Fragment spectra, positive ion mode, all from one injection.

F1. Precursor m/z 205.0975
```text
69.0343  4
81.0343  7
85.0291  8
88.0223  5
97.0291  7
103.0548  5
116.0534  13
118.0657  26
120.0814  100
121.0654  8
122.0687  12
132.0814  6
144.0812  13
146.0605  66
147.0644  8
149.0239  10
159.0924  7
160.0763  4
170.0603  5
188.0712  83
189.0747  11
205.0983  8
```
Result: Composition C11H13N2O2+; not identified further. Eluted at 504 s.
Peak assignments: 205.0983 = C11H13N2O2+ (precursor) | 188.0712 = C11H10NO2+ (loss of NH3) | 170.0603 = C11H8NO+ (loss of H2O + NH3) | 159.0924 = C10H11N2+ (loss of CH2O2) | 146.0605 = C9H8NO+ (loss of C2H5NO) | 144.0812 = C10H10N+ (loss of CH3NO2) | 132.0814 = C9H10N+ (loss of C2H3NO2) | 121.0654 = C8H9O+ (loss of C3H4N2O) | 120.0814 = C8H10N+ (loss of C3H3NO2) | 118.0657 = C8H8N+ (loss of C3H5NO2) | 103.0548 = C8H7+ (loss of C3H6N2O2) | 97.0291 = C5H5O2+ (loss of C6H8N2) | 85.0291 = C4H5O2+ (loss of C7H8N2) | 81.0343 = C5H5O+ (loss of C6H8N2O) | 69.0343 = C4H5O+ (loss of C7H8N2O)

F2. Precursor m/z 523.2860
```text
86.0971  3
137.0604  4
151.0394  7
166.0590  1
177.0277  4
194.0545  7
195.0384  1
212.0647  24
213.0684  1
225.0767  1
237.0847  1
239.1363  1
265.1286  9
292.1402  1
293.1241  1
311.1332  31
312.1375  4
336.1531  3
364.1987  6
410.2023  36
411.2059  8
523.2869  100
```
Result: C22H40N6NaO7+; most likely C22H40N6O7 as [M+Na]+. No structure assigned. Class: Carboxylic acids and derivatives. This ion alone may not settle the call. Eluted at 505 s.
Peak assignments: 523.2869 = C22H40N6NaO7+ (precursor) | 410.2023 = C16H29N5NaO6+ (loss of C6H11NO) | 336.1531 = C11H22N5O7+ (loss of C11H18NNa) | 293.1241 = C11H18N4NaO4+ | 212.0647 = C6H11N3NaO4+ | 194.0545 = C6H9N3NaO3+ | 177.0277 = C6H6N2NaO3+ | 151.0394 = C8H7O3+ | 137.0604 = C8H9O2+ | 86.0971 = C5H12N+

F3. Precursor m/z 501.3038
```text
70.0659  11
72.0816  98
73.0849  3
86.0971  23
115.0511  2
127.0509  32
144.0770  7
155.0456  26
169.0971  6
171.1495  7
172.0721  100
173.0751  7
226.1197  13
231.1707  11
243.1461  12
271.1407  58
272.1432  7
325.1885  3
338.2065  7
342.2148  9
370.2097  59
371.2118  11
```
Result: C22H41N6O7+; most likely C22H40N6O7 as [M+H]+. No structure assigned. Class: Carboxylic acids and derivatives. Eluted at 505 s.
Ranked candidates for C22H40N6O7 [M+H]+: CC(C)CC(NC(=O)C(NC(=O)C(NC(=O)C(CC(N)=O)NC(=O)CN)C(C)C)C(C)C)C(=O)O (in silico) 8% | CCC(C)C(NC(=O)C(NC(=O)C(NC(=O)C(CC(N)=O)NC(=O)CN)C(C)C)C(C)C)C(=O)O (in silico) 4% | something else 88%
Peak assignments: 370.2097 = C16H28N5O5+ (loss of C6H13NO2) | 342.2148 = C15H28N5O4+ (loss of C7H13NO3) | 271.1407 = C11H19N4O4+ | 243.1461 = C10H19N4O3+ | 231.1707 = C11H23N2O3+ | 226.1197 = C10H16N3O3+ | 172.0721 = C6H10N3O3+ | 171.1495 = C9H19N2O+ | 169.0971 = C8H13N2O2+ | 155.0456 = C6H7N2O3+ | 144.0770 = C5H10N3O2+ | 127.0509 = C5H7N2O2+ | 86.0971 = C5H12N+ | 72.0816 = C4H10N+ | 70.0659 = C4H8N+

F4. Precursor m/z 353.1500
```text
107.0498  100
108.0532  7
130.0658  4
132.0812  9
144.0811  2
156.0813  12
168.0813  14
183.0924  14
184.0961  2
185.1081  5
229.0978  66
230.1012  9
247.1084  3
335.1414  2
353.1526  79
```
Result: Level 4: C20H20N2O4 | [M+H]+. Eluted at 505 s.
Peak assignments: 353.1526 = C20H21N2O4+ (precursor) | 229.0978 = C13H13N2O2+ (loss of C7H8O2) | 185.1081 = C12H13N2+ (loss of C8H8O4) | 183.0924 = C12H11N2+ (loss of C8H10O4) | 168.0813 = C12H10N+ (loss of C8H11NO4) | 156.0813 = C11H10N+ (loss of C9H11NO4) | 132.0812 = C9H10N+ | 107.0498 = C7H7O+

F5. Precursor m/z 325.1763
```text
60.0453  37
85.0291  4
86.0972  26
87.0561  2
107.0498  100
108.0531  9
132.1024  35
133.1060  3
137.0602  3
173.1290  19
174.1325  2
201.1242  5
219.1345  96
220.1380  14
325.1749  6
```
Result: C16H25N2O5+; most likely C16H24N2O5 as [M+H]+. No structure assigned. Class: Carboxylic acids and derivatives. Eluted at 507 s.
Peak assignments: 325.1749 = C16H25N2O5+ (precursor) | 219.1345 = C9H19N2O4+ (loss of C7H6O) | 201.1242 = C9H17N2O3+ (loss of C7H8O2) | 173.1290 = C8H17N2O2+ (loss of C8H8O3) | 132.1024 = C6H14NO2+ (loss of C10H11NO3) | 107.0498 = C7H7O+ | 86.0972 = C5H12N+ | 85.0291 = C4H5O2+ | 60.0453 = C2H6NO+

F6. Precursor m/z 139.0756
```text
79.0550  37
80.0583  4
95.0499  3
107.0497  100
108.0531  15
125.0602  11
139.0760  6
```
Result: C8H11O2+; most likely C8H10O2 as [M+H]+. No structure assigned. Eluted at 508 s.
Ranked candidates for C8H10O2 [M+H]+: Creosol, COc1cc(C)ccc1O 40% | 2-Methoxy-5-methylphenol, COc1ccc(C)cc1O 9% | 2-methoxy-6-methylphenol, COc1cccc(C)c1O 4% | 6-methoxy-5-methylcyclohexa-2,4-dien-1-one, COC1C(=O)C=CC=C1C 4% | something else 43%
Peak assignments: 139.0760 = C8H11O2+ (precursor) | 125.0602 = C7H9O2+ (loss of CH2) | 107.0497 = C7H7O+ (loss of CH4O) | 79.0550 = C6H7+ (loss of C2H4O2)

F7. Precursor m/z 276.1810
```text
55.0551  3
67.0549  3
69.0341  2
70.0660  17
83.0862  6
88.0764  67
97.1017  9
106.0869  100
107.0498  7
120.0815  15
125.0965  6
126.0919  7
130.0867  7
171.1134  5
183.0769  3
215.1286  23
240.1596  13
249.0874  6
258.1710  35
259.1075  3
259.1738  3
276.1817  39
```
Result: C13H26NO5+; most likely C13H25NO5 as [M+H]+. No structure assigned. Eluted at 508 s.
Ranked candidates for C13H25NO5 [M+H]+: O=C(O)CCCCCCCC(=O)OCCNCCO (in silico) 19% | O=C(O)CCCCCCCC(=O)N(CCO)CCO (in silico) 5% | something else 76%
Peak assignments: 276.1817 = C13H26NO5+ (precursor) | 258.1710 = C13H24NO4+ (loss of H2O) | 215.1286 = C11H19O4+ (loss of C2H7NO) | 130.0867 = C6H12NO2+ (loss of C7H14O3) | 126.0919 = C7H12NO+ (loss of C6H14O4) | 125.0965 = C8H13O+ (loss of C5H13NO4) | 120.0815 = C8H10N+ (loss of C5H16O5) | 107.0498 = C7H7O+ (loss of C6H19NO4) | 106.0869 = C4H12NO2+ (loss of C9H14O3) | 97.1017 = C7H13+ (loss of C6H13NO5) | 88.0764 = C4H10NO+ (loss of C9H16O4) | 83.0862 = C6H11+ (loss of C7H15NO5) | 70.0660 = C4H8N+

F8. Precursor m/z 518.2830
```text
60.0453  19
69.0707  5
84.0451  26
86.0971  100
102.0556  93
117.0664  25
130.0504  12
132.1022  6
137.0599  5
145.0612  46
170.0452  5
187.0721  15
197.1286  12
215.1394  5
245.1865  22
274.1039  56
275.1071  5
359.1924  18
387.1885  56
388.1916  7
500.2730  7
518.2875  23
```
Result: C22H40N5O9+; most likely C22H39N5O9 as [M+H]+. No structure assigned. Eluted at 508 s.
Peak assignments: 518.2875 = C22H40N5O9+ (precursor) | 500.2730 = C22H38N5O8+ (loss of H2O) | 387.1885 = C16H27N4O7+ (loss of C6H13NO2) | 274.1039 = C10H16N3O6+ | 245.1865 = C12H25N2O3+ | 215.1394 = C10H19N2O3+ | 197.1286 = C10H17N2O2+ | 187.0721 = C7H11N2O4+ | 170.0452 = C7H8NO4+ | 145.0612 = C5H9N2O3+ | 137.0599 = C8H9O2+ | 132.1022 = C6H14NO2+ | 130.0504 = C5H8NO3+ | 117.0664 = C4H9N2O2+ | 102.0556 = C4H8NO2+ | 86.0971 = C5H12N+ | 84.0451 = C4H6NO+ | 69.0707 = C5H9+ | 60.0453 = C2H6NO+

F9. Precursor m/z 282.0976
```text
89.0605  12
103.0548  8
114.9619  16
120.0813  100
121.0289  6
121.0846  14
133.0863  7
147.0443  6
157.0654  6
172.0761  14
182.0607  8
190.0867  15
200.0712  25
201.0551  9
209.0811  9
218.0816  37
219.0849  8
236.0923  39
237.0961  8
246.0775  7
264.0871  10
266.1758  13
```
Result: C13H16NO6+; most likely C13H15NO6 as [M+H]+. No structure assigned. Class: Carboxylic acids and derivatives. Eluted at 512 s.
Ranked candidates for C13H15NO6 [M+H]+: O=C(O)CC(O)C(=O)NC(Cc1ccccc1)C(=O)O (in silico) 15% | O=C(CC(O)C(=O)O)NC(Cc1ccccc1)C(=O)O (in silico) 7% | something else 78%
Peak assignments: 264.0871 = C13H14NO5+ (loss of H2O) | 246.0775 = C13H12NO4+ (loss of 2 H2O) | 236.0923 = C12H14NO4+ (loss of CH2O2) | 218.0816 = C12H12NO3+ (loss of CH2O2 + H2O) | 209.0811 = C11H13O4+ (loss of C2H3NO2) | 201.0551 = C12H9O3+ (loss of CH7NO3) | 200.0712 = C12H10NO2+ (loss of CH6O4) | 190.0867 = C11H12NO2+ (loss of C2H4O4) | 182.0607 = C12H8NO+ (loss of CH8O5) | 172.0761 = C11H10NO+ (loss of C2H6O5) | 157.0654 = C11H9O+ (loss of C2H7NO5) | 147.0443 = C9H7O2+ (loss of C4H9NO4) | 121.0289 = C7H5O2+ (loss of C6H11NO4) | 120.0813 = C8H10N+ (loss of C5H6O6) | 103.0548 = C8H7+ (loss of C5H9NO6) | 89.0605 = C4H9O2+ (loss of C9H7NO4)

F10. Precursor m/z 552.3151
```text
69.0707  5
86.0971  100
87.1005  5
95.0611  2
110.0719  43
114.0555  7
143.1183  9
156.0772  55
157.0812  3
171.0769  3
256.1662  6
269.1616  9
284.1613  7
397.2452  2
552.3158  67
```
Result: Composition C25H42N7O7+; not identified further. Class: Polypeptides. Eluted at 515 s.
Peak assignments: 552.3158 = C25H42N7O7+ (precursor) | 284.1613 = C13H22N3O4+ | 256.1662 = C12H22N3O3+ | 156.0772 = C6H10N3O2+ | 143.1183 = C7H15N2O+ | 114.0555 = C5H8NO2+ | 110.0719 = C5H8N3+ | 86.0971 = C5H12N+ | 69.0707 = C5H9+

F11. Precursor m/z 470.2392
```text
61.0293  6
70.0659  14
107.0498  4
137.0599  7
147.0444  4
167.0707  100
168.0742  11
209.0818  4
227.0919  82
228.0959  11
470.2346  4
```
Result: C23H36NO9+; most likely C23H32O9 as [M+NH4]+. No structure assigned. Eluted at 515 s.
Peak assignments: 227.0919 = C11H15O5+ | 167.0707 = C9H11O3+ | 137.0599 = C8H9O2+ | 61.0293 = C2H5O2+

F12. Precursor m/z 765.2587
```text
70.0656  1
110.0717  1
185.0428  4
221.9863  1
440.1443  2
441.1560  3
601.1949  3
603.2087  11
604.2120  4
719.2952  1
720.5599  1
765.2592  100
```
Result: [M+Na]+, C34H46O18, OC1C(O)C(CO)OC(Oc2c(OC)cc(C3OCC4C(c5cc(OC)c(OC6OC(CO)C(O)C(O)C6O)c(OC)c5)OCC34)cc2OC)C1O, Eleutheroside E [level 2] No standard was run, so an isomer is possible. Compound class: Lignan glycosides. Eluted at 517 s.
Peak assignments: 765.2592 = C34H46NaO18+ (precursor) | 603.2087 = C28H36NaO13+ (loss of C6H10O5) | 441.1560 = C24H25O8+ | 185.0428 = C6H10NaO5+

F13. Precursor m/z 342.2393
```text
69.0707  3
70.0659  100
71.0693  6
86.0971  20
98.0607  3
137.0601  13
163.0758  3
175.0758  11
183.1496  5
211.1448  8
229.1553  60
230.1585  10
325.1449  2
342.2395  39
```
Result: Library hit: diprotin A; C17H31N3O4; [M+H]+; CCC(C)C(N)C(=O)N1CCCC1C(=O)NC(C(=O)O)C(C)CC. Regioisomers cannot be ruled out by MS2. (Carboxylic acids and derivatives). Eluted at 523 s.
Peak assignments: 342.2395 = C17H32N3O4+ (precursor) | 229.1553 = C11H21N2O3+ (loss of C6H11NO) | 211.1448 = C11H19N2O2+ (loss of C6H13NO2) | 183.1496 = C10H19N2O+ (loss of C7H13NO3) | 98.0607 = C5H8NO+ | 86.0971 = C5H12N+ | 70.0659 = C4H8N+ | 69.0707 = C5H9+

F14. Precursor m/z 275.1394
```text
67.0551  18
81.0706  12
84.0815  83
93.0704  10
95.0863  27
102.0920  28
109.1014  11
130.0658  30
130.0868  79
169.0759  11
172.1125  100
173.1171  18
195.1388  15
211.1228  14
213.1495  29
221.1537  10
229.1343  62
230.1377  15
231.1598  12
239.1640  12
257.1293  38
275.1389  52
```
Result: C15H19N2O3+; most likely C15H18N2O3 as [M+H]+. No structure assigned. Eluted at 524 s.
Peak assignments: 275.1389 = C15H19N2O3+ (precursor) | 257.1293 = C15H17N2O2+ (loss of H2O) | 229.1343 = C14H17N2O+ (loss of CH2O2) | 172.1125 = C12H14N+ (loss of C3H5NO3) | 169.0759 = C11H9N2+ (loss of C4H10O3) | 130.0868 = C6H12NO2+ (loss of C9H7NO) | 130.0658 = C9H8N+ (loss of C6H11NO3) | 109.1014 = C8H13+ (loss of C7H6N2O3) | 102.0920 = C5H12NO+ (loss of C10H7NO2) | 95.0863 = C7H11+ (loss of C8H8N2O3) | 93.0704 = C7H9+ (loss of C8H10N2O3) | 84.0815 = C5H10N+ (loss of C10H9NO3) | 81.0706 = C6H9+ (loss of C9H10N2O3) | 67.0551 = C5H7+

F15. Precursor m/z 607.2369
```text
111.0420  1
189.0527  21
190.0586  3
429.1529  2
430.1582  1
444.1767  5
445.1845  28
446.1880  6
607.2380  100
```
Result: C28H40NaO13+; most likely C28H40O13 as [M+Na]+. No structure assigned. Class: Lignan glycosides. Eluted at 526 s.
Ranked candidates for C28H40O13 [M+Na]+: COc1cc(CC(CO)C(CO)Cc2cc(OC)c(OC3OC(CO)C(O)C(O)C3O)c(OC)c2)cc(OC)c1O 45% | COCC(Cc1cc(OC)c(O)c(OC)c1)C(COC1OC(CO)C(O)C(O)C1O)Cc1cc(O)c(O)c(OC)c1 4% | COc1cc(CC(CO)C(COC2OC(CO)C(O)C(O)C2O)Cc2cc(OC)c(O)c(OC)c2)cc(OC)c1O 3% | something else 48%
Peak assignments: 607.2380 = C28H40NaO13+ (precursor) | 445.1845 = C22H30NaO8+ (loss of C6H10O5) | 444.1767 = C22H29NaO8+• | 429.1529 = C21H26NaO8+ (loss of C7H14O5) | 189.0527 = C9H10NaO3+

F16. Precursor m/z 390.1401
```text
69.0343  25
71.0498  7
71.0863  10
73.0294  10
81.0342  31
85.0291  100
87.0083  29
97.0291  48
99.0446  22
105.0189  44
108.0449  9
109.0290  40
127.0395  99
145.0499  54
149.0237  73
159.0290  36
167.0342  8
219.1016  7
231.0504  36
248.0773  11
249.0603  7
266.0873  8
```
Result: Level 3: related to the [M+NH4]+ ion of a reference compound, Cc1cc(OC2OC(COC(=O)CC(=O)O)C(O)C(O)C2O)c(C(C)C)cc1O, with -C3H6 (-42.0470 Da). Ion C16H24NO10+, neutral C16H20O10. The scaffold is a hypothesis. Eluted at 529 s.
Peak assignments: 231.0504 = C9H11O7+ (loss of C7H13NO3) | 159.0290 = C6H7O5+ | 145.0499 = C6H9O4+ | 127.0395 = C6H7O3+ | 109.0290 = C6H5O2+ | 108.0449 = C6H6NO+ | 105.0189 = C3H5O4+ | 99.0446 = C5H7O2+ | 97.0291 = C5H5O2+ | 87.0083 = C3H3O3+ | 85.0291 = C4H5O2+ | 81.0342 = C5H5O+ | 73.0294 = C3H5O2+ | 71.0498 = C4H7O+ | 69.0343 = C4H5O+

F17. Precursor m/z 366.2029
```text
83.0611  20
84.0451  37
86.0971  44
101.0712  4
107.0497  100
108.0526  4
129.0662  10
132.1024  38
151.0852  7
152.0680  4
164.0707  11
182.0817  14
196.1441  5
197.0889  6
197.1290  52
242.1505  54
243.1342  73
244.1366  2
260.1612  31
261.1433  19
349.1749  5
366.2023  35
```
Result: C18H28N3O5+; most likely C18H27N3O5 as [M+H]+. No structure assigned. Class: Carboxylic acids and derivatives. Eluted at 530 s.
Peak assignments: 366.2023 = C18H28N3O5+ (precursor) | 260.1612 = C11H22N3O4+ (loss of C7H6O) | 243.1342 = C11H19N2O4+ (loss of C7H9NO) | 242.1505 = C11H20N3O3+ (loss of C7H8O2) | 197.1290 = C10H17N2O2+ (loss of C8H11NO3) | 182.0817 = C9H12NO3+ (loss of C9H16N2O2) | 164.0707 = C9H10NO2+ | 132.1024 = C6H14NO2+ | 129.0662 = C5H9N2O2+ | 107.0497 = C7H7O+ | 101.0712 = C4H9N2O+ | 86.0971 = C5H12N+ | 84.0451 = C4H6NO+ | 83.0611 = C4H7N2+

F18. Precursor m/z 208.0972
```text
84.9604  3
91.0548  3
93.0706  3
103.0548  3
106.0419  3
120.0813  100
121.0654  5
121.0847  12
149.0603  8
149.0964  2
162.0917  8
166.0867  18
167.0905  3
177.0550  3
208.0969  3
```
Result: Formula C11H13NO3, ion [M+H]+. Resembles N-acetylphenylalanine (CC(=O)NC(Cc1ccccc1)C(=O)O) but not peak for peak; possibly an isomer. Compound class: Organic acids and derivatives / Carboxylic acids and derivatives. Eluted at 530 s.
Peak assignments: 208.0969 = C11H14NO3+ (precursor) | 166.0867 = C9H12NO2+ (loss of C2H2O) | 162.0917 = C10H12NO+ (loss of CH2O2) | 149.0603 = C9H9O2+ (loss of C2H5NO) | 120.0813 = C8H10N+ (loss of C3H4O3) | 103.0548 = C8H7+ (loss of C3H7NO3)

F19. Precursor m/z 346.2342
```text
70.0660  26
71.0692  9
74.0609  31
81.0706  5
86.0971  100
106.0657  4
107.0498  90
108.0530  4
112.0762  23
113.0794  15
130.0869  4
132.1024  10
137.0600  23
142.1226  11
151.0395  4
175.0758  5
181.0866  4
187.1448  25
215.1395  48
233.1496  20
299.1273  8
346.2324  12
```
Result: C16H32N3O5+; most likely C16H31N3O5 as [M+H]+. No structure assigned. Eluted at 531 s.
Peak assignments: 346.2324 = C16H32N3O5+ (precursor) | 215.1395 = C10H19N2O3+ (loss of C6H13NO2) | 187.1448 = C9H19N2O2+ (loss of C7H13NO3) | 175.0758 = C11H11O2+ (loss of C5H21N3O3) | 151.0395 = C8H7O3+ (loss of C8H25N3O2) | 142.1226 = C8H16NO+ | 137.0600 = C8H9O2+ | 132.1024 = C6H14NO2+ | 112.0762 = C6H10NO+ | 107.0498 = C7H7O+ | 106.0657 = C7H8N+ | 86.0971 = C5H12N+ | 81.0706 = C6H9+ | 74.0609 = C3H8NO+ | 70.0660 = C4H8N+

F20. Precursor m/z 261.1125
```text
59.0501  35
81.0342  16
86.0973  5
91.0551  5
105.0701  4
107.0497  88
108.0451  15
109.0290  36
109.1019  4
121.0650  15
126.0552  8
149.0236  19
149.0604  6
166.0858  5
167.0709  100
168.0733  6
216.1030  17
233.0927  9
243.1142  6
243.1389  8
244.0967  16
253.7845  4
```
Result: C15H17O4+; most likely C15H16O4 as [M+H]+. No structure assigned. Eluted at 531 s.
Peak assignments: 167.0709 = C9H11O3+ (loss of C6H6O) | 149.0604 = C9H9O2+ (loss of C6H8O2) | 149.0236 = C8H5O3+ (loss of C7H12O) | 121.0650 = C8H9O+ (loss of C7H8O3) | 109.1019 = C8H13+ (loss of C7H4O4) | 109.0290 = C6H5O2+ (loss of C9H12O2) | 107.0497 = C7H7O+ (loss of C8H10O3) | 105.0701 = C8H9+ (loss of C7H8O4) | 91.0551 = C7H7+ (loss of C8H10O4) | 81.0342 = C5H5O+ (loss of C10H12O3) | 59.0501 = C3H7O+

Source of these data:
Species: Cyrtopodium glutiniferum
MS platform: Q Exactive Plus
Preparation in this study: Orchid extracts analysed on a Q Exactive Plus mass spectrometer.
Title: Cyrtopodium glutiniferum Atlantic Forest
